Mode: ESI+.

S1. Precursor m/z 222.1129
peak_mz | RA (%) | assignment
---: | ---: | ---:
58.065 | 29 | C3H8N+
59.073 | 3 | 
60.081 | 2 | C3H10N+
91.054 | 9 | C7H7+
118.041 | 2 | 
119.049 | 31 | C8H7O+
135.044 | 9 | C8H7O2+ (loss of C4H9NO)
163.039 | 13 | C9H7O3+ (loss of C3H9N)
178.122 | 34 | C11H16NO+ (loss of CO2)
222.113 | 100 | C12H16NO3+ precursor
Annotation: The ion is C12H16NO3+. Retention time: 73 s.
Structure candidates for C12H16NO3 [M]+, most likely first: C[N+](C)(C)CC(=O)c1ccc(C(=O)O)cc1 (in silico) 0.09; C[N+](C)(C)C(C(=O)O)C(=O)c1ccccc1 (in silico) 0.07; not listed 0.84

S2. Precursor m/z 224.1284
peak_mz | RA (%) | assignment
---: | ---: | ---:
58.065 | 9 | C3H8N+
60.081 | 6 | C3H10N+
79.054 | 6 | C6H7+
91.054 | 3 | C7H7+
93.070 | 20 | C7H9+
119.049 | 4 | C8H7O+
121.065 | 16 | C8H9O+
165.055 | 36 | C9H9O3+ (loss of C3H9N)
182.902 | 4 | 
224.128 | 100 | C12H18NO3+ precursor
Annotation: The ion is C12H18NO3+. Retention time: 74 s.

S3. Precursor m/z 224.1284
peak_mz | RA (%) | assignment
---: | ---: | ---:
56.050 | 5 | C3H6N+
58.065 | 10 | C3H8N+
60.081 | 6 | C3H10N+
79.054 | 6 | C6H7+
93.070 | 20 | C7H9+
121.065 | 15 | C8H9O+
136.043 | 5 | 
165.055 | 34 | C9H9O3+ (loss of C3H9N)
182.048 | 13 | 
224.128 | 100 | C12H18NO3+ precursor
Annotation: The ion is C12H18NO3+. Retention time: 97 s.
Structure candidates for C12H18NO3 [M]+, most likely first: tyrosine betaine, C[N+](C)(C)C(Cc1ccc(O)cc1)C(=O)O 0.10; C[N+](C)(C)CC(OC(=O)O)c1ccccc1 (in silico) 0.05; not listed 0.85

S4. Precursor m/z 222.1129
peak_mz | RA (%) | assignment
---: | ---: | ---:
58.065 | 33 | C3H8N+
59.073 | 4 | 
60.081 | 2 | C3H10N+
91.054 | 8 | C7H7+
118.041 | 3 | 
119.049 | 34 | C8H7O+
135.044 | 8 | C8H7O2+ (loss of C4H9NO)
163.039 | 11 | C9H7O3+ (loss of C3H9N)
178.123 | 38 | C11H16NO+ (loss of CO2)
222.113 | 100 | C12H16NO3+ precursor
Annotation: The ion is C12H16NO3+. Retention time: 84 s.
Structure candidates for C12H16NO3 [M]+, most likely first: C[N+](C)(C)CC(=O)c1ccc(C(=O)O)cc1 (in silico) 0.09; C[N+](C)(C)C(C(=O)O)C(=O)c1ccccc1 (in silico) 0.07; not listed 0.84

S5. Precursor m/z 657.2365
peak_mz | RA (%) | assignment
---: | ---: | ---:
126.055 | 100 | C6H8NO2+
138.055 | 40 | C7H8NO2+
168.066 | 82 | C8H10NO3+
186.077 | 23 | C8H12NO4+
204.087 | 38 | C8H14NO5+
214.071 | 23 | C9H12NO5+
256.082 | 51 | C11H14NO6+
274.092 | 62 | C11H16NO7+
292.103 | 24 | C11H18NO8+
477.172 | 18 | C19H29N2O12+
Annotation: The ion is C25H41N2O18+. Likely class: Organooxygen compounds. Retention time: 79 s.

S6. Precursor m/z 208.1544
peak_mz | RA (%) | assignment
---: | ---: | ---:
59.049 | 4 | C3H7O+
70.065 | 11 | C4H8N+
74.060 | 4 | C3H8NO+
88.076 | 6 | C4H10NO+
96.081 | 3 | C6H10N+
132.102 | 5 | C6H14NO2+ (loss of C3H8O2)
146.118 | 26 | C7H16NO2+ (loss of C2H6O2)
149.060 | 4 | 
150.113 | 8 | C6H16NO3+ (loss of C3H6O)
208.154 | 100 | C9H22NO4+ precursor
Annotation: The ion is C9H22NO4+. Retention time: 100 s.
Structure candidates for C9H22NO4 [M]+, most likely first: tris(2-hydroxyethyl)-(2-hydroxypropyl)azanium, CC(O)C[N+](CCO)(CCO)CCO 0.19; not listed 0.81

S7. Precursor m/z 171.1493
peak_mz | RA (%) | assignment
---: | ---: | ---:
55.055 | 4 | C4H7+
58.065 | 48 | C3H8N+
72.044 | 6 | C3H6NO+ (loss of C6H13N)
85.076 | 19 | C4H9N2+ (loss of C5H10O)
87.044 | 6 | 
89.071 | 10 | C3H9N2O+ (loss of C6H10)
96.081 | 8 | C6H10N+ (loss of C3H9NO)
153.138 | 4 | C9H17N2+ (loss of H2O)
154.123 | 10 | C9H16NO+ (loss of NH3)
171.149 | 100 | C9H19N2O+ precursor
Annotation: Likely formula C9H18N2O ([M+H]+, ion C9H19N2O+). Retention time: 88 s.
Structure candidates for C9H18N2O [M+H]+, most likely first: CC1(C)CC(=NO)CC(C)(C)N1 0.10; not listed 0.90

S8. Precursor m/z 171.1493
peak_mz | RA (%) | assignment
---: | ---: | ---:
55.055 | 4 | C4H7+
58.065 | 43 | C3H8N+
72.044 | 7 | C3H6NO+ (loss of C6H13N)
85.076 | 13 | C4H9N2+ (loss of C5H10O)
87.044 | 4 | 
89.071 | 14 | C3H9N2O+ (loss of C6H10)
96.081 | 8 | C6H10N+ (loss of C3H9NO)
153.139 | 4 | C9H17N2+ (loss of H2O)
154.123 | 9 | C9H16NO+ (loss of NH3)
171.149 | 100 | C9H19N2O+ precursor
Annotation: Likely formula C9H18N2O ([M+H]+, ion C9H19N2O+). Retention time: 82 s.
Structure candidates for C9H18N2O [M+H]+, most likely first: CC1(C)CC(=NO)CC(C)(C)N1 0.10; not listed 0.90

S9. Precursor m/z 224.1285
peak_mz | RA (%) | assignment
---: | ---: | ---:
58.065 | 9 | C3H8N+
60.081 | 6 | C3H10N+
79.054 | 6 | C6H7+
91.054 | 3 | C7H7+
93.070 | 19 | C7H9+
119.049 | 4 | C8H7O+
121.065 | 15 | C8H9O+
165.055 | 33 | C9H9O3+ (loss of C3H9N)
182.902 | 3 | 
224.128 | 100 | C12H18NO3+ precursor
Annotation: The ion is C12H18NO3+. Retention time: 79 s.

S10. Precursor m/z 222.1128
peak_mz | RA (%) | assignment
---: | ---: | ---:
58.065 | 31 | C3H8N+
59.073 | 3 | 
60.081 | 2 | C3H10N+
91.054 | 8 | C7H7+
118.041 | 2 | 
119.049 | 33 | C8H7O+
135.044 | 7 | C8H7O2+ (loss of C4H9NO)
163.039 | 13 | C9H7O3+ (loss of C3H9N)
178.123 | 35 | C11H16NO+ (loss of CO2)
222.113 | 100 | C12H16NO3+ precursor
Annotation: The ion is C12H16NO3+. Retention time: 98 s.
Structure candidates for C12H16NO3 [M]+, most likely first: C[N+](C)(C)CC(=O)c1ccc(C(=O)O)cc1 (in silico) 0.09; C[N+](C)(C)C(C(=O)O)C(=O)c1ccccc1 (in silico) 0.07; not listed 0.84

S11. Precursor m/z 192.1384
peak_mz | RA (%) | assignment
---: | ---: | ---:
58.065 | 14 | C3H8N+
98.097 | 2 | 
105.070 | 10 | C8H9+ (loss of C4H9NO)
133.065 | 50 | C9H9O+ (loss of C3H9N)
156.138 | 2 | 
174.149 | 7 | 
192.138 | 100 | C12H18NO+ precursor
Annotation: The ion is C12H18NO+. Retention time: 94 s.
Structure candidates for C12H18NO [M]+, most likely first: (4-acetylphenyl)methyl-trimethylazanium, CC(=O)c1ccc(C[N+](C)(C)C)cc1 0.30; not listed 0.70

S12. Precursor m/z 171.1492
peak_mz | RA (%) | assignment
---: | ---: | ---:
58.065 | 59 | C3H8N+
85.076 | 51 | C4H9N2+ (loss of C5H10O)
87.044 | 16 | 
89.071 | 4 | C3H9N2O+ (loss of C6H10)
96.081 | 10 | C6H10N+ (loss of C3H9NO)
113.107 | 5 | C6H13N2+ (loss of C3H6O)
114.092 | 4 | C6H12NO+ (loss of C3H7N)
153.139 | 5 | C9H17N2+ (loss of H2O)
154.123 | 12 | C9H16NO+ (loss of NH3)
171.148 | 100 | C9H19N2O+ precursor
Annotation: The ion is C9H19N2O+. Retention time: 94 s.
Structure candidates, most likely first: 6-amino-N-(3-hydroxypropyl)hexanamide, NCCCCCC(=O)NCCCO as [M+H-H2O]+ 0.09; NCCCNC(=O)CCCCCO as [M+H-H2O]+ (in silico) 0.08; 6-amino-N-cyclopropylhexanamide, NCCCCCC(=O)NC1CC1 as [M+H]+ 0.03; not listed 0.80

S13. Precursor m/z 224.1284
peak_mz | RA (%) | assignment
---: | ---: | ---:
58.065 | 10 | C3H8N+
60.081 | 6 | C3H10N+
79.054 | 6 | C6H7+
91.054 | 3 | C7H7+
93.070 | 19 | C7H9+
119.049 | 4 | C8H7O+
121.065 | 14 | C8H9O+
165.055 | 34 | C9H9O3+ (loss of C3H9N)
182.048 | 4 | 
224.128 | 100 | C12H18NO3+ precursor
Annotation: The ion is C12H18NO3+. Retention time: 85 s.

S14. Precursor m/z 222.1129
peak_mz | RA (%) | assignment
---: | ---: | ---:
58.065 | 29 | C3H8N+
59.073 | 4 | 
60.081 | 2 | C3H10N+
91.054 | 8 | C7H7+
118.042 | 2 | 
119.049 | 34 | C8H7O+
135.044 | 7 | C8H7O2+ (loss of C4H9NO)
163.039 | 12 | C9H7O3+ (loss of C3H9N)
178.123 | 36 | C11H16NO+ (loss of CO2)
222.113 | 100 | C12H16NO3+ precursor
Annotation: The ion is C12H16NO3+. Retention time: 78 s.
Structure candidates for C12H16NO3 [M]+, most likely first: C[N+](C)(C)CC(=O)c1ccc(C(=O)O)cc1 (in silico) 0.09; C[N+](C)(C)C(C(=O)O)C(=O)c1ccccc1 (in silico) 0.07; not listed 0.84

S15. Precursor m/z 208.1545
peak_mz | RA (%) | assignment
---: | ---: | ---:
59.049 | 4 | C3H7O+
70.065 | 10 | C4H8N+
74.060 | 3 | C3H8NO+
88.076 | 6 | C4H10NO+
132.102 | 5 | C6H14NO2+ (loss of C3H8O2)
144.065 | 3 | 
146.118 | 25 | C7H16NO2+ (loss of C2H6O2)
149.060 | 12 | 
150.112 | 8 | C6H16NO3+ (loss of C3H6O)
208.154 | 100 | C9H22NO4+ precursor
Annotation: The ion is C9H22NO4+. Retention time: 93 s.

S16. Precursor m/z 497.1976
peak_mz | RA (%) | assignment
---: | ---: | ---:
84.045 | 9 | C4H6NO+
98.060 | 5 | C5H8NO+
126.055 | 51 | C6H8NO2+
138.055 | 100 | C7H8NO2+
144.065 | 16 | C6H10NO3+
168.065 | 35 | C8H10NO3+
186.076 | 31 | C8H12NO4+
204.087 | 66 | C8H14NO5+ HexNAc oxonium
222.096 | 6 | 
276.108 | 9 | C11H18NO7+ (*C1C(CO)OC(O)C(NC(C)=O)C1OC(C)C(=O)O)
Annotation: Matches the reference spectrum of (NAG)(NAM)-None. Formula C19H32N2O13, ion [M+H]+, structure CC(=O)NC1C(OC2C(CO)OC(O)C(NC(C)=O)C2OC(C)C(=O)O)OC(CO)C(O)C1O. Retention time: 76 s.

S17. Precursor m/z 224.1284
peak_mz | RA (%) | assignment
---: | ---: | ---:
58.065 | 10 | C3H8N+
60.081 | 6 | C3H10N+
79.054 | 6 | C6H7+
91.054 | 3 | C7H7+
93.070 | 19 | C7H9+
119.049 | 4 | C8H7O+
121.065 | 16 | C8H9O+
165.055 | 33 | C9H9O3+ (loss of C3H9N)
182.048 | 4 | 
224.128 | 100 | C12H18NO3+ precursor
Annotation: The ion is C12H18NO3+. Retention time: 90 s.

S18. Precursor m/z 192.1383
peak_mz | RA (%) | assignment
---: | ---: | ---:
58.065 | 14 | C3H8N+
98.097 | 2 | 
105.070 | 10 | C8H9+ (loss of C4H9NO)
133.065 | 50 | C9H9O+ (loss of C3H9N)
156.138 | 2 | 
174.149 | 7 | 
192.138 | 100 | C12H18NO+ precursor
Annotation: The ion is C12H18NO+. Retention time: 100 s.
Structure candidates for C12H18NO [M]+, most likely first: (4-acetylphenyl)methyl-trimethylazanium, CC(=O)c1ccc(C[N+](C)(C)C)cc1 0.30; not listed 0.70

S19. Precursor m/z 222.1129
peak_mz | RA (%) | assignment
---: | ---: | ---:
58.065 | 31 | C3H8N+
59.073 | 4 | 
60.081 | 1 | 
91.054 | 7 | C7H7+
118.041 | 2 | 
119.049 | 33 | C8H7O+
135.044 | 8 | C8H7O2+ (loss of C4H9NO)
163.039 | 11 | C9H7O3+ (loss of C3H9N)
178.122 | 37 | C11H16NO+ (loss of CO2)
222.113 | 100 | C12H16NO3+ precursor
Annotation: The ion is C12H16NO3+. Retention time: 90 s.
Structure candidates for C12H16NO3 [M]+, most likely first: C[N+](C)(C)CC(=O)c1ccc(C(=O)O)cc1 (in silico) 0.09; C[N+](C)(C)C(C(=O)O)C(=O)c1ccccc1 (in silico) 0.07; not listed 0.84

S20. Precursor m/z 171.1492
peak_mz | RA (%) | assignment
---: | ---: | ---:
55.054 | 3 | C4H7+
58.065 | 39 | C3H8N+
72.044 | 9 | C3H6NO+ (loss of C6H13N)
85.076 | 10 | C4H9N2+ (loss of C5H10O)
87.044 | 3 | 
89.071 | 15 | C3H9N2O+ (loss of C6H10)
96.081 | 7 | C6H10N+ (loss of C3H9NO)
148.018 | 4 | 
154.123 | 8 | C9H16NO+ (loss of NH3)
171.149 | 100 | C9H19N2O+ precursor
Annotation: Likely formula C9H18N2O ([M+H]+, ion C9H19N2O+). Retention time: 77 s.
Structure candidates for C9H18N2O [M+H]+, most likely first: CC1(C)CC(=NO)CC(C)(C)N1 0.10; not listed 0.90

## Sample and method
Source given for the study: Cyanobacteria
MS platform: Q Exactive
Study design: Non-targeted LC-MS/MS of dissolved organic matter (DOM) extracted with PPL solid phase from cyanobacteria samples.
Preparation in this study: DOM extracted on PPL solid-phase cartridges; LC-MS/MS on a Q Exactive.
Extract: PPL solid phase extraction
Material: dissolved organic matter PPL extract
Dataset: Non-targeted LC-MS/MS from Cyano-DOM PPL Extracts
